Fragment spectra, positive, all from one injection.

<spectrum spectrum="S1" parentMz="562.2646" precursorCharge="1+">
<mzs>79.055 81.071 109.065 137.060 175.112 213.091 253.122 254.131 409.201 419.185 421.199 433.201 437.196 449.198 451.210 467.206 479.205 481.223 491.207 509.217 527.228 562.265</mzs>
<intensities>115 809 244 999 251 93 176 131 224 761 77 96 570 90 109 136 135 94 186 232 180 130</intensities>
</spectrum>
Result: C29H40NO10+; most likely C29H36O10 as [M+NH4]+. No structure assigned. Energy setting: 27.5.
Fragment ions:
79.055 C6H7+
81.071 C6H9+
109.065 C7H9O+
137.060 C8H9O2+
175.112 C12H15O+
213.091 C14H13O2+
253.122 C17H17O2+
254.131 C17H18O2+•
409.201 C25H29O5+
419.185 C26H27O5+
433.201 C27H29O5+
437.196 C26H29O6+
449.198 C27H29O6+
467.206 C27H31O7+ loss of C2H9NO3
481.223 C28H33O7+ loss of CH7NO3
491.207 C29H31O7+ loss of H9NO3
509.217 C29H33O8+ loss of 2 H2O + NH3
527.228 C29H35O9+ loss of H2O + NH3
562.265 C29H40NO10+ precursor

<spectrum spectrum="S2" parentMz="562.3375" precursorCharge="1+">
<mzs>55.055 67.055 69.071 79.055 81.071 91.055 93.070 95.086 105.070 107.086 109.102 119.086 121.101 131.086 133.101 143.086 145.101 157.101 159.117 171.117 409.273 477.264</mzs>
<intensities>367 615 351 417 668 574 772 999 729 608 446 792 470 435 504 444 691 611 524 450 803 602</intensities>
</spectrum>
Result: Ion formula C31H48NO8+; adduct and structure open. Energy setting: 27.5.
Fragment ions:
55.055 C4H7+
67.055 C5H7+
69.071 C5H9+
79.055 C6H7+
81.071 C6H9+
91.055 C7H7+
93.070 C7H9+
95.086 C7H11+
105.070 C8H9+
107.086 C8H11+
109.102 C8H13+
119.086 C9H11+
121.101 C9H13+
131.086 C10H11+
133.101 C10H13+
143.086 C11H11+
145.101 C11H13+
157.101 C12H13+
159.117 C12H15+
171.117 C13H15+
409.273 C27H37O3+
477.264 C30H37O5+ loss of CH11NO3

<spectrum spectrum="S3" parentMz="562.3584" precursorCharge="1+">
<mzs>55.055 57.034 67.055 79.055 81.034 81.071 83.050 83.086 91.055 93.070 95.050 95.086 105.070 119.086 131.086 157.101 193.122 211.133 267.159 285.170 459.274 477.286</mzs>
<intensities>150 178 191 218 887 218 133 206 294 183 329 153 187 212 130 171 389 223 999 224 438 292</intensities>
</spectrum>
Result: C28H52NO10+; most likely C28H48O10 as [M+NH4]+. No structure assigned. Energy setting: 27.5.
Fragment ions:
55.055 C4H7+
57.034 C3H5O+
67.055 C5H7+
79.055 C6H7+
81.034 C5H5O+
81.071 C6H9+
83.050 C5H7O+
83.086 C6H11+
91.055 C7H7+
93.070 C7H9+
95.050 C6H7O+
95.086 C7H11+
105.070 C8H9+
119.086 C9H11+
131.086 C10H11+
157.101 C12H13+
193.122 C12H17O2+
211.133 C12H19O3+
267.159 C15H23O4+
285.170 C15H25O5+
459.274 C27H39O6+
477.286 C27H41O7+ loss of CH11NO3

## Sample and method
Study organism: Schisandra chinensis
Instrument: Q Exactive
Study: Reference metabolome of Schisandra chinensis, several tissues, redundant spectra removed
